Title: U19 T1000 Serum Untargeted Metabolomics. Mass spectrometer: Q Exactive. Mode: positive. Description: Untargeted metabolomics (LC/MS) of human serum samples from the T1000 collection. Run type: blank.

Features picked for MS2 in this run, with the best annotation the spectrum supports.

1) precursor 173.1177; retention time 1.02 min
big peaks (>30%): 95.0857 [C7H11+ loss of C2H6O3], 97.0650 [C6H9O+ loss of C3H8O2], 109.1015 [C8H13+ loss of CH2O2 + H2O], 139.0757 [C8H11O2+ loss of CH6O]
mid-size peaks (10-30%): 67.0547 [C5H7+ loss of C4H10O3], 69.0702 [C5H9+ loss of C4H8O3], 81.0701 [C6H9+ loss of C3H8O3], 86.0966, 93.0701 [C7H9+ loss of C2H8O3], 100.1122, 109.0650 [C7H9O+ loss of C2H8O2], 110.1048, 111.0807 [C7H11O+ loss of C2H6O2], 113.0601 [C6H9O2+ loss of C3H8O], 114.0915, 115.0756 [C6H11O2+ loss of C3H6O], 127.0755 [C7H11O2+ loss of C2H6O], 127.1120 [C8H15O+ loss of CH2O2], 128.1073, 128.1438, 137.0604, 137.0966 [C9H13O+ loss of 2 H2O], 139.1122, 155.1069 [C9H15O2+ loss of H2O], 156.1022, 157.0865 [C8H13O3+ loss of CH4]
small peaks (<10%): 55.0548 [C4H7+ loss of C5H10O3], 57.0340 [C3H5O+ loss of C6H12O2], 72.0448, 79.0544 [C6H7+ loss of C3H10O3], 85.0650 [C5H9O+ loss of C4H8O2], 86.0600, 99.0441 [C5H7O2+ loss of C4H10O], 131.0859, 155.0704, 159.0188
ID: The ion is best explained as C9H17O3+.

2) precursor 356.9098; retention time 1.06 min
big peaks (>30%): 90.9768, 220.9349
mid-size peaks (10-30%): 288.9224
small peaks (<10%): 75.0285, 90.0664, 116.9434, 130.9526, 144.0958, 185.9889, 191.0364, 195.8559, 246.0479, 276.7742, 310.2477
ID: Not annotated.

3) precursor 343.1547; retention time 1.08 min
big peaks (>30%): 105.0337 [C7H5O+], 163.0756 [C10H11O2+ loss of C10H12O3]
mid-size peaks (10-30%): 89.0598
small peaks (<10%): 54.9283, 64.0849, 74.0968, 80.9480, 82.9972 [H3O5+], 90.9767, 106.0370, 133.0863, 144.0328, 164.0793, 170.8612, 193.8941, 236.9025, 313.2871, 327.2013
ID: Composition C20H23O5+; not identified further. Another ion of the same compound would help confirm this.

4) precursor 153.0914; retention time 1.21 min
big peaks (>30%): 59.0497 [C3H7O+ loss of C6H6O], 67.0546 [C5H7+ loss of C4H6O2], 79.0546 [C6H7+ loss of C3H6O2], 91.0543 [C7H7+ loss of C2H6O2], 93.0701 [C7H9+ loss of C2H4O2], 95.0493 [C6H7O+ loss of C3H6O], 95.0857 [C7H11+ loss of C2H2O2], 96.0810, 107.0860 [C8H11+ loss of CH2O2], 108.0446, 109.0650 [C7H9O+ loss of C2H4O], 109.1014 [C8H13+ loss of CO2], 111.0443 [C6H7O2+ loss of C3H6], 111.0807 [C7H11O+ loss of C2H2O], 125.0965 [C8H13O+ loss of CO], 126.0554, 130.0172, 134.0969, 135.0557, 135.0811 [C9H11O+ loss of H2O], 136.0763, 153.0913 [C9H13O2+ (precursor)]
mid-size peaks (10-30%): 58.0654, 71.0494 [C4H7O+ loss of C5H6O], 73.0652 [C4H9O+ loss of C5H4O], 73.9508, 84.0446, 97.0647 [C6H9O+ loss of C3H4O], 102.0220, 112.0757, 124.0759, 125.0601 [C7H9O2+ loss of C2H4], 126.0915, 135.0444, 136.0394, 137.0964
ID: Composition C9H13O2+; not identified further.

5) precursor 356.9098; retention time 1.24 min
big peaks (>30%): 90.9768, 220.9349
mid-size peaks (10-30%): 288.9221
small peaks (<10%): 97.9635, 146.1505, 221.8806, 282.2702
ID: Unassigned.

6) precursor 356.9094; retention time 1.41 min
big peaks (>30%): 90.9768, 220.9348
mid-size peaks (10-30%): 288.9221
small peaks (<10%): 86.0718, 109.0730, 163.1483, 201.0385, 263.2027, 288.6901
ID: Not annotated.

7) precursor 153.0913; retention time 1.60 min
big peaks (>30%): 59.0497 [C3H7O+ loss of C6H6O], 93.0701 [C7H9+ loss of C2H4O2], 95.0494 [C6H7O+ loss of C3H6O], 107.0857 [C8H11+ loss of CH2O2], 109.0651 [C7H9O+ loss of C2H4O], 111.0806 [C7H11O+ loss of C2H2O], 125.0965 [C8H13O+ loss of CO], 130.0173, 134.0966, 153.0912 [C9H13O2+ (precursor)]
mid-size peaks (10-30%): 79.0545 [C6H7+ loss of C3H6O2], 81.0701 [C6H9+ loss of C3H4O2], 83.0496 [C5H7O+ loss of C4H6O], 90.8583, 91.0546 [C7H7+ loss of C2H6O2], 95.0857 [C7H11+ loss of C2H2O2], 96.0806, 97.0289 [C5H5O2+ loss of C4H8], 97.0648 [C6H9O+ loss of C3H4O], 98.0604, 102.0976, 107.0495 [C7H7O+ loss of C2H6O], 108.0447, 109.1013 [C8H13+ loss of CO2], 111.0441 [C6H7O2+ loss of C3H6], 111.0775, 124.0759, 126.0552, 126.0919, 126.1033, 127.0868, 134.0604, 135.0806 [C9H11O+ loss of H2O], 136.0398, 136.0762, 137.0349
ID: Composition C9H13O2+; not identified further.

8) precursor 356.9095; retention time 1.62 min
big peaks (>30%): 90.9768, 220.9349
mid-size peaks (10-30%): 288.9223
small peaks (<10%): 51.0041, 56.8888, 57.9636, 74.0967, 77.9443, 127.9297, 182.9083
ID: Unassigned.

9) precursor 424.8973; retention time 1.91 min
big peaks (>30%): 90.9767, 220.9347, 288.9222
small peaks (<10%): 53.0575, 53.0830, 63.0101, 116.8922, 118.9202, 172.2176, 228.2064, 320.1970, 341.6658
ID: Not annotated.

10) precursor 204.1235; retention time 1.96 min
big peaks (>30%): 90.9768, 109.0650 [C7H9O+ loss of C2H9NO3], 123.0807, 141.0914 [C8H13O2+ loss of CH5NO2], 169.0861 [C9H13O3+ loss of H2O + NH3]
mid-size peaks (10-30%): 81.0702 [C6H9+ loss of C3H9NO4], 83.0858 [C6H11+ loss of C3H7NO4], 84.9599, 86.0967, 95.0856 [C7H11+ loss of C2H7NO4], 97.0650 [C6H9O+ loss of C3H9NO3], 105.0701 [C8H9+ loss of CH9NO4], 125.0965 [C8H13O+ loss of CH5NO3], 126.1279, 127.0757 [C7H11O2+ loss of C2H7NO2], 138.0555, 143.9972, 151.0754 [C9H11O2+ loss of 2 H2O + NH3], 162.0075, 187.0969 [C9H15O4+ loss of NH3], 204.1236 [C9H18NO4+ (precursor)]
small peaks (<10%): 50.0678, 64.0002, 69.0701 [C5H9+ loss of C4H9NO4], 72.0811, 85.9631, 90.0567, 107.0859 [C8H11+ loss of CH7NO4], 110.0684, 123.1172, 127.1124 [C8H15O+ loss of CH3NO3], 128.0147, 139.0761 [C8H11O2+ loss of CH7NO2], 144.0657, 163.0028, 170.0897
ID: Likely formula C9H14O4 ([M+NH4]+, ion C9H18NO4+).

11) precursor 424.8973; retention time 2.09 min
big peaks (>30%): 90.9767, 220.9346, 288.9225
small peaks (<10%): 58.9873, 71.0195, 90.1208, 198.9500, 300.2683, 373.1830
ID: Unknown.

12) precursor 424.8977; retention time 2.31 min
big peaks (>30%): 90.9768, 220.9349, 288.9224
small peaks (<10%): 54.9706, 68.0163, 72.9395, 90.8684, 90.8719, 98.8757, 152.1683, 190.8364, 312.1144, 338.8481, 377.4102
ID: Unknown.

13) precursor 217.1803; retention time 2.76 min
big peaks (>30%): 69.0702 [C5H9+ loss of C7H16O3], 71.0495 [C4H7O+ loss of C8H18O2], 80.9481, 81.0701 [C6H9+ loss of C6H16O3], 82.9452, 83.0857 [C6H11+ loss of C6H14O3], 85.0649 [C5H9O+ loss of C7H16O2], 90.9768, 95.0856 [C7H11+ loss of C5H14O3], 97.1013 [C7H13+ loss of C5H12O3], 99.0806 [C6H11O+ loss of C6H14O2], 107.0857 [C8H11+ loss of C4H14O3], 121.1014 [C9H13+ loss of C3H12O3], 123.0807, 155.0707, 163.1484 [C12H19+ loss of 3 H2O], 183.1019, 199.1700 [C12H23O2+ loss of H2O]
mid-size peaks (10-30%): 55.0548 [C4H7+ loss of C8H18O3], 67.0546 [C5H7+ loss of C7H18O3], 73.0651 [C4H9O+ loss of C8H16O2], 88.0759, 93.0701 [C7H9+ loss of C5H16O3], 97.0649 [C6H9O+ loss of C6H16O2], 99.0441 [C5H7O2+ loss of C7H18O], 106.0865, 109.1014 [C8H13+ loss of C4H12O3], 125.0964, 135.1172 [C10H15+ loss of C2H10O3], 137.0964 [C9H13O+ loss of C3H12O2], 137.1331 [C10H17+ loss of C2H8O3], 141.0914, 151.0757, 155.1068 [C9H15O2+ loss of C3H10O], 165.0913, 201.1127
ID: Likely formula C12H24O3 ([M+H]+, ion C12H25O3+).

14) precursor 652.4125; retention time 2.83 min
big peaks (>30%): 89.0598 [C4H9O2+], 133.0863 [C6H13O3+]
mid-size peaks (10-30%): 87.0442 [C4H7O2+], 177.1125 [C8H17O4+]
small peaks (<10%): 73.0652 [C4H9O+], 90.0632, 131.0706 [C6H11O3+], 134.0895
ID: Tentative: HO-PEG14-OH (C28H58O15, [M+NH4]+), OCCOCCOCCOCCOCCOCCOCCOCCOCCOCCOCCOCCOCCOCCO, or a close isomer.

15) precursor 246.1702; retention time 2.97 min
big peaks (>30%): 71.0495 [C4H7O+ loss of C8H17NO3], 81.0701 [C6H9+ loss of C6H15NO4], 85.0649 [C5H9O+ loss of C7H15NO3], 95.0857 [C7H11+ loss of C5H13NO4], 99.0805 [C6H11O+ loss of C6H13NO3], 107.0857 [C8H11+ loss of C4H13NO4], 109.0650 [C7H9O+ loss of C5H15NO3], 109.1014 [C8H13+ loss of C4H11NO4], 123.0807, 123.1170 [C9H15+ loss of C3H9NO4], 124.0873, 169.0861 [C9H13O3+ loss of C3H11NO], 183.1384 [C11H19O2+ loss of CH5NO2], 193.1231 [C12H17O2+ loss of 2 H2O + NH3], 211.1331 [C12H19O3+ loss of H2O + NH3], 229.1437 [C12H21O4+ loss of NH3]
mid-size peaks (10-30%): 58.0656, 64.9778, 69.0702 [C5H9+ loss of C7H15NO4], 72.0811, 83.0858 [C6H11+ loss of C6H13NO4], 86.0965, 90.9767, 97.0650 [C6H9O+ loss of C6H15NO3], 99.0442 [C5H7O2+ loss of C7H17NO2], 101.0598 [C5H9O2+ loss of C7H15NO2], 113.0597 [C6H9O2+ loss of C6H15NO2], 121.1015 [C9H13+ loss of C3H11NO4], 125.0965 [C8H13O+ loss of C4H11NO3], 126.1281, 135.0807 [C9H11O+ loss of C3H13NO3], 147.1172 [C11H15+ loss of CH9NO4], 153.0912 [C9H13O2+ loss of C3H11NO2], 165.1276 [C11H17O+ loss of CH7NO3], 175.1118 [C12H15O+ loss of H9NO3], 227.2009
ID: Composition C12H24NO4+; not identified further.

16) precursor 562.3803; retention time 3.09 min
big peaks (>30%): 89.0598 [C4H9O2+], 133.0863 [C6H13O3+]
mid-size peaks (10-30%): 59.0497 [C3H7O+], 87.0443 [C4H7O2+]
small peaks (<10%): 50.0443, 53.9414, 97.0649 [C6H9O+], 98.9095, 103.0756 [C5H11O2+], 130.0859, 131.0704 [C6H11O3+], 147.1019 [C7H15O3+], 169.0862 [C9H13O3+], 177.1125 [C8H17O4+], 178.1162, 184.8221, 192.1676, 193.9044, 222.2758, 222.8584, 247.8270, 312.1664, 320.8722, 483.8951, 484.3451, 508.7146, 554.2957
ID: Likely formula C25H52O12 ([M+NH4]+, ion C25H56NO12+). Likely class: Organooxygen compounds.
Ranked candidates for C25H52O12 [M+NH4]+: CC(C)OCCOCCOCCOCCOCCOCCOCCOCCOCCOCCOCCO 6%; CCOCCOCCOCCOCCOCCOCCOCCOCCOCCOCCOCCOC 5%; CC(COCCOCCOCCOCCOCCO)OCC(C)OCC(C)OCCOCCOCCO (in silico) 4%; other 85%

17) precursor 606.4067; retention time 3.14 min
big peaks (>30%): 89.0598 [C4H9O2+], 133.0863 [C6H13O3+]
mid-size peaks (10-30%): 59.0498 [C3H7O+], 87.0443 [C4H7O2+]
small peaks (<10%): 66.0450, 73.0652 [C4H9O+], 78.0479, 91.8908, 95.0492 [C6H7O+], 103.0759 [C5H11O2+], 108.9142, 127.9501, 134.0902, 147.1022 [C7H15O3+], 169.0861 [C9H13O3+], 177.1129 [C8H17O4+], 279.0040, 434.8679, 487.5778, 544.9727
ID: Likely formula C27H56O13 ([M+NH4]+, ion C27H60NO13+). Likely class: Organooxygen compounds.

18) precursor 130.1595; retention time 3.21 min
big peaks (>30%): 130.1594 [C8H20N+ (precursor)]
mid-size peaks (10-30%): 74.0968 [C4H12N+ loss of C4H8]
small peaks (<10%): 57.0704 [C4H9+ loss of C4H11N], 58.0655 [C3H8N+ loss of C5H12], 60.0449, 67.0082, 67.0547, 69.0702 [C5H9+ loss of C3H11N], 70.0656, 71.0494, 72.0447, 72.0811 [C4H10N+ loss of C4H10], 74.0240, 75.1002, 84.0446, 84.0810, 85.0649, 86.0601, 86.0966 [C5H12N+ loss of C3H8], 88.0233, 88.0758, 88.9528, 91.8923, 99.1175, 99.1217, 101.1075, 110.9181, 113.0599, 122.9919
ID: Composition C8H20N+; not identified further. Likely class: Organonitrogen compounds.
